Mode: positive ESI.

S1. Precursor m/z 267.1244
90.0122	4
93.0038	4
97.0957	4
99.9325	3
100.0228	3
101.0602	15	C5H9O2+ (C9H10O3 lost)
107.0496	67	C7H7O+ (C7H12O4 lost)
159.0813	9	C11H11O+ (C3H8O4 lost)
161.0824	7	C7H13O4+ (C7H6O lost)
164.1883	5
165.7996	4
230.1499	3
232.2674	3
267.1239	100	C14H19O5+ precursor
Identity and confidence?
Composition C14H19O5+; not identified further. Retention time: 4.4 min.

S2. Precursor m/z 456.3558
113.1328	5	C8H17+
117.0920	8	C6H13O2+
133.0867	100	C6H13O3+
135.1610	5
135.9072	4
139.1573	5
157.1452	6
157.1589	9	C10H21O+
177.1131	29	C8H17O4+
201.1860	21	C12H25O2+
209.1512	5
225.0529	5
268.3344	5
327.2043	6
382.2856	5
432.1542	4
439.3300	11	C22H47O8+ (NH3 lost)
What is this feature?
Ion C22H50NO8+, likely [M+NH4]+ of C22H46O8; structure open. Retention time: 4.6 min.
Possible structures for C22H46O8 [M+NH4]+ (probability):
CCCCCCCCOCCOCCOCCOCCOCCOCCOCCO 0.30
CCCCC(CC)COCCOCCOCCOCCOCCOCCOCCO 0.04
not listed 0.66

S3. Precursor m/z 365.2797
107.8502	3
126.0535	34	C4H9NNaO2+
155.8246	3
162.9502	3
165.9115	3
174.1844	3
224.9188	3
232.8205	3
240.2331	11	C15H30NO+ (C4H8NNaO2 lost)
262.2155	52	C15H29NNaO+ (C4H9NO2 lost)
286.7635	3
307.2735	51	C17H36N2NaO+ (C2H2O2 lost)
359.7829	3
365.2799	100	C19H38N2NaO3+ precursor
What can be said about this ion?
Lauramidopropyl betaine, CCCCCCCCCCCC(=O)NCCC[N+](C)(C)CC(=O)[O-] or a close isomer (C19H38N2O3, [M+Na]+). Retention time: 4.7 min.
Possible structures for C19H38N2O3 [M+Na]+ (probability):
Lauramidopropyl betaine, CCCCCCCCCCCC(=O)NCCC[N+](C)(C)CC(=O)[O-] 0.93
not listed 0.07

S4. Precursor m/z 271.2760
240.2336	100	C15H30NO+ (CH5N lost)
254.2494	16	C16H32NO+ (NH3 lost)
271.2760	69	C16H35N2O+ precursor
Identity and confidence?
Ion C16H35N2O+, likely [M+H]+ of C16H34N2O; structure open. Retention time: 5.7 min.
Possible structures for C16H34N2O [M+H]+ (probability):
N-[3-(methylamino)propyl]dodecanamide, CCCCCCCCCCCC(=O)NCCCNC 0.08
N-(3-aminopropyl)-N-methyldodecanamide, CCCCCCCCCCCC(=O)N(C)CCCN 0.06
not listed 0.86

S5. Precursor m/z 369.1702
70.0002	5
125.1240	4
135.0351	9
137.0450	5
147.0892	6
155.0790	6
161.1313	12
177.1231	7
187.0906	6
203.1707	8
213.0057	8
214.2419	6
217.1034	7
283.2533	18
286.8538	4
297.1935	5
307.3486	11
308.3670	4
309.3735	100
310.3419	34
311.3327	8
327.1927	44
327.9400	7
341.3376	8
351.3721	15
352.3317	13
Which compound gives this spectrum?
Unassigned. Retention time: 5.7 min.

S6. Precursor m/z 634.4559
119.0803	5
121.0655	16	C8H9O+
131.0717	10	C6H11O3+
133.0866	100	C6H13O3+
147.0815	10	C10H11O+
149.0969	6	C10H13O+
165.0912	26	C10H13O2+
177.1134	23	C8H17O4+
180.0367	7
180.0511	5	C5H10NO6+
183.9454	6
209.1171	9
247.2074	46	C17H27O+
291.2331	78	C19H31O2+
324.0297	6
419.7325	7
458.7795	6
486.3631	6
533.6373	6
577.7018	6
What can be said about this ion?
Nonoxynol-9, CCCCCCCCCc1ccc(OCCOCCOCCOCCOCCOCCOCCOCCOCCO)cc1 or a close isomer (C33H60O10, [M+NH4]+). Retention time: 5.7 min.
Possible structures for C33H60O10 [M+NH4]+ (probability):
Nonoxynol-9, CCCCCCCCCc1ccc(OCCOCCOCCOCCOCCOCCOCCOCCOCCO)cc1 0.37
CCC(C)CC(C)(CC)c1ccc(OCCOCCOCCOCCOCCOCCOCCOCCOCCO)cc1 0.06
CCC(C)CCC(CC)c1ccc(OCCOCCOCCOCCOCCOCCOCCOCCOCCO)cc1 0.05
CCCCCCC(C)(C)c1ccc(OCCOCCOCCOCCOCCOCCOCCOCCOCCO)cc1 0.04
not listed 0.48

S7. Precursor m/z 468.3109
102.1282	13	C6H16N+
104.1075	55	C5H14NO+
184.0743	100	C5H15NO4P+
450.2999	11	C22H45NO6P+ (H2O lost)
468.3105	27	C22H47NO7P+ precursor
Identity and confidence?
Fragments are those of a lysophosphatidylcholine. Mass fits LPC 14:0, C22H46NO7P, as [M+H]+. Branching and the place of the chain on the backbone are not determined. Retention time: 6.3 min.

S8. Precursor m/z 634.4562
121.0655	18	C8H9O+
131.0713	7	C6H11O3+
133.0868	100	C6H13O3+
147.0814	11	C10H11O+
149.0972	6	C10H13O+
163.1131	5	C11H15O+
165.0921	23	C10H13O2+
167.1074	4	C10H15O2+
177.1136	24	C8H17O4+
184.0744	5
209.1180	8	C12H17O3+
247.2071	39	C17H27O+
273.2227	6	C19H29O+
291.2339	61	C19H31O2+
335.2596	6	C21H35O3+
617.4296	4	C33H61O10+ (NH3 lost)
Which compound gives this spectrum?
Nonoxynol-9, CCCCCCCCCc1ccc(OCCOCCOCCOCCOCCOCCOCCOCCOCCO)cc1 or a close isomer (C33H60O10, [M+NH4]+). Retention time: 6.9 min.
Possible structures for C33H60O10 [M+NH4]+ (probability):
Nonoxynol-9, CCCCCCCCCc1ccc(OCCOCCOCCOCCOCCOCCOCCOCCOCCO)cc1 0.38
CCC(C)CC(C)(CC)c1ccc(OCCOCCOCCOCCOCCOCCOCCOCCOCCO)cc1 0.06
CCC(C)CCC(CC)c1ccc(OCCOCCOCCOCCOCCOCCOCCOCCOCCO)cc1 0.05
CCCCCCC(C)(C)c1ccc(OCCOCCOCCOCCOCCOCCOCCOCCOCCO)cc1 0.04
not listed 0.47

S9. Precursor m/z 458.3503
121.0655	59	C8H9O+
133.0867	90
147.0819	11	C10H11O+
162.9713	5
163.1124	6	C11H15O+
165.0919	76	C10H13O2+
177.1148	15
197.9213	5
209.1181	27	C12H17O3+
223.9351	7
227.1315	10	C15H17NO+•
247.2076	30	C17H27O+
258.9080	6
277.8239	5
278.1461	5
291.2338	39
315.1816	100	C16H27O6+ (C9H21N lost)
358.7674	6
374.8934	6
377.2619	6
398.2071	14
441.3232	8	C25H45O6+ (NH3 lost)
Which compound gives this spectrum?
Ion C25H48NO6+, likely [M+NH4]+ of C25H44O6; structure open. Retention time: 7.0 min.
Possible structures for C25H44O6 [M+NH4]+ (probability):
CCCCCCC(C)(C)c1ccc(OCCOCCOCCOCCOCCO)cc1 0.43
CCCCCCCCCc1ccc(OCCOCCOCCOCCOCCO)cc1 0.11
CCCCCC(C)(CC)c1ccc(OCCOCCOCCOCCOCCO)cc1 0.04
CCC(C)CCC(CC)c1ccc(OCCOCCOCCOCCOCCO)cc1 0.04
not listed 0.38

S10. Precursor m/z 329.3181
268.2654	100	C17H34NO+ (C2H7NO lost)
329.3212	18	C19H41N2O2+ precursor
Annotation?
Composition C19H41N2O2+; not identified further. Retention time: 7.2 min.
Possible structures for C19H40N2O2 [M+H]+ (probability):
N,N-dimethyl-3-(tetradecanoylamino)propan-1-amine oxide, CCCCCCCCCCCCCC(=O)NCCC[N+](C)(C)[O-] 0.28
N-[2-(2-hydroxyethylamino)ethyl]pentadecanamide, CCCCCCCCCCCCCCC(=O)NCCNCCO 0.03
not listed 0.69

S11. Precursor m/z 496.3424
104.1077	54	C5H14NO+
184.0747	100	C5H15NO4P+
478.3327	10	C24H49NO6P+ (H2O lost)
496.3433	29	C24H51NO7P+ precursor
Identity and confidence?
LPC 16:0, C24H50NO7P, [M+H]+; lysophosphatidylcholine by its class-specific fragments. Retention time: 7.8 min.

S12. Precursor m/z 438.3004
155.0114	4	C3H8O5P+
266.2858	100	C18H36N+ (C3H9O6P lost)
284.2964	38	C18H38NO+ (C3H7O5P lost)
364.2630	12	C18H39NO4P+ (C3H6O2 lost)
420.2897	17	C21H43NO5P+ (H2O lost)
438.3003	23	C21H45NO6P+ precursor
Best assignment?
LPE O-16:1, C21H44NO6P, [M+H]+ (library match). Retention time: 8.7 min.

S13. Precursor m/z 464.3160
292.3013	100	C20H38N+ (C3H9O6P lost)
310.3120	45	C20H40NO+ (C3H7O5P lost)
390.2789	14	C20H41NO4P+ (C3H6O2 lost)
446.3053	22	C23H45NO5P+ (H2O lost)
464.3141	33	C23H47NO6P+ precursor
Best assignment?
Lipid LPE O-18:2 (C23H46NO6P, [M+H]+); chains and positions are not fixed. Retention time: 8.9 min.

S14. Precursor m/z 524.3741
104.1076	56	C5H14NO+
184.0745	100	C5H15NO4P+
506.3635	9	C26H53NO6P+ (H2O lost)
524.3741	30	C26H55NO7P+ precursor
Which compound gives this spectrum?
[M+H]+ of LPC 18:0, C26H54NO7P (rule-based lipid annotation). Retention time: 9.2 min.

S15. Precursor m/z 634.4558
105.9087	6
121.0653	17	C8H9O+
128.9537	6
133.0867	100	C6H13O3+
145.0775	6
147.8099	6
165.0924	22	C10H13O2+
177.1130	24	C8H17O4+
209.1182	14	C12H17O3+
221.0759	7
247.2061	29	C17H27O+
260.9753	5
275.7973	6
291.2332	70	C19H31O2+
294.1646	6
306.1368	7
325.7674	5
337.4201	7
387.1677	6
397.2419	7
408.6793	7
420.1976	6
438.2289	6
447.2634	7
496.2076	6
583.6357	6
583.7143	6
625.2549	6
Identity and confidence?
Nonoxynol-9, CCCCCCCCCc1ccc(OCCOCCOCCOCCOCCOCCOCCOCCOCCO)cc1 or a close isomer (C33H60O10, [M+NH4]+). Retention time: 10.9 min.
Possible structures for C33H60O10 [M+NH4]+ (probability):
Nonoxynol-9, CCCCCCCCCc1ccc(OCCOCCOCCOCCOCCOCCOCCOCCOCCO)cc1 0.31
CCC(C)CC(C)(CC)c1ccc(OCCOCCOCCOCCOCCOCCOCCOCCOCCO)cc1 0.06
CCC(C)CCC(CC)c1ccc(OCCOCCOCCOCCOCCOCCOCCOCCOCCO)cc1 0.05
CCCCCCC(C)(C)c1ccc(OCCOCCOCCOCCOCCOCCOCCOCCOCCO)cc1 0.04
not listed 0.54

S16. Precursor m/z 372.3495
106.0869	1	C4H12NO2+
122.0821	2	C4H12NO3+
311.2962	17	C20H39O2+ (C2H7NO lost)
312.3282	4	C20H42NO+ (C2H4O2 lost)
324.3283	5	C21H42NO+ (CH4O2 lost)
354.3384	4	C22H44NO2+ (H2O lost)
372.3493	100	C22H46NO3+ precursor
Which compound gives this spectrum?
Ion C22H46NO3+, likely [M+H]+ of C22H45NO3; structure open. Retention time: 11.1 min.
Possible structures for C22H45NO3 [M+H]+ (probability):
N,N-bis(2-hydroxyethyl)octadecanamide, CCCCCCCCCCCCCCCCCC(=O)N(CCO)CCO 0.17
2-(2-hydroxyethylamino)ethyl octadecanoate, CCCCCCCCCCCCCCCCCC(=O)OCCNCCO 0.07
not listed 0.76

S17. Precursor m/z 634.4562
121.0655	16	C8H9O+
133.0866	100	C6H13O3+
147.0809	13	C10H11O+
165.0923	24	C10H13O2+
175.0229	5
177.1131	22	C8H17O4+
222.9608	6
247.2071	49	C17H27O+
275.9421	6
291.2344	47	C19H31O2+
323.8398	6
333.9703	6
397.1082	6
457.3835	7
504.8492	7
507.7180	7
532.0208	7
622.7744	8
What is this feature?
Nonoxynol-9, CCCCCCCCCc1ccc(OCCOCCOCCOCCOCCOCCOCCOCCOCCO)cc1 or a close isomer (C33H60O10, [M+NH4]+). Retention time: 11.4 min.
Possible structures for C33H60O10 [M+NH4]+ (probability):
Nonoxynol-9, CCCCCCCCCc1ccc(OCCOCCOCCOCCOCCOCCOCCOCCOCCO)cc1 0.32
CCC(C)CC(C)(CC)c1ccc(OCCOCCOCCOCCOCCOCCOCCOCCOCCO)cc1 0.06
CCC(C)CCC(CC)c1ccc(OCCOCCOCCOCCOCCOCCOCCOCCOCCO)cc1 0.05
CCCCCCC(C)(C)c1ccc(OCCOCCOCCOCCOCCOCCOCCOCCOCCO)cc1 0.04
not listed 0.53

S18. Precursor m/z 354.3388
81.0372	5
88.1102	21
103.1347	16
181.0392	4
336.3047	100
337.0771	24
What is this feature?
Composition C22H44NO2+; not identified further. Retention time: 12.5 min.

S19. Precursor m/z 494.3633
322.3486	100	C22H44N+ (C3H9O6P lost)
340.3591	45	C22H46NO+ (C3H7O5P lost)
420.3264	11	C22H47NO4P+ (C3H6O2 lost)
476.3524	22	C25H51NO5P+ (H2O lost)
494.3634	26	C25H53NO6P+ precursor
Best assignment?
Lipid LPE O-20:1 (C25H52NO6P, [M+H]+); chains and positions are not fixed. Retention time: 12.7 min.

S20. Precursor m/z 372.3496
106.0876	1	C4H12NO2+
116.0715	2	C5H10NO2+
122.0826	1	C4H12NO3+
129.0561	1	C6H9O3+
134.0822	3	C5H12NO3+
283.2662	2
286.3136	2
298.8526	1
312.3282	13	C20H42NO+ (C2H4O2 lost)
316.7386	1
320.1480	1
324.3301	2
346.8465	1
354.3393	2	C22H44NO2+ (H2O lost)
372.3493	100	C22H46NO3+ precursor
What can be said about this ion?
Composition C22H46NO3+; not identified further. Retention time: 12.7 min.
Possible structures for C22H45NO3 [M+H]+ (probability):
N,N-bis(2-hydroxyethyl)octadec-9-en-1-amine oxide, CCCCCCCCC=CCCCCCCCC[N+]([O-])(CCO)CCO 0.23
not listed 0.77

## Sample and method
Sample origin: Homo sapiens
Acquired on: LTQ Orbitrap Velos
Study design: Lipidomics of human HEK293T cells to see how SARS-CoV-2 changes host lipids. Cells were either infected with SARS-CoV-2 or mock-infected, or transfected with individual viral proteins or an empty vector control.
Sample metadata: strain: HEK293T; treatment: viral protein orf7b plasmid; material: cells; time: 48 h
Project: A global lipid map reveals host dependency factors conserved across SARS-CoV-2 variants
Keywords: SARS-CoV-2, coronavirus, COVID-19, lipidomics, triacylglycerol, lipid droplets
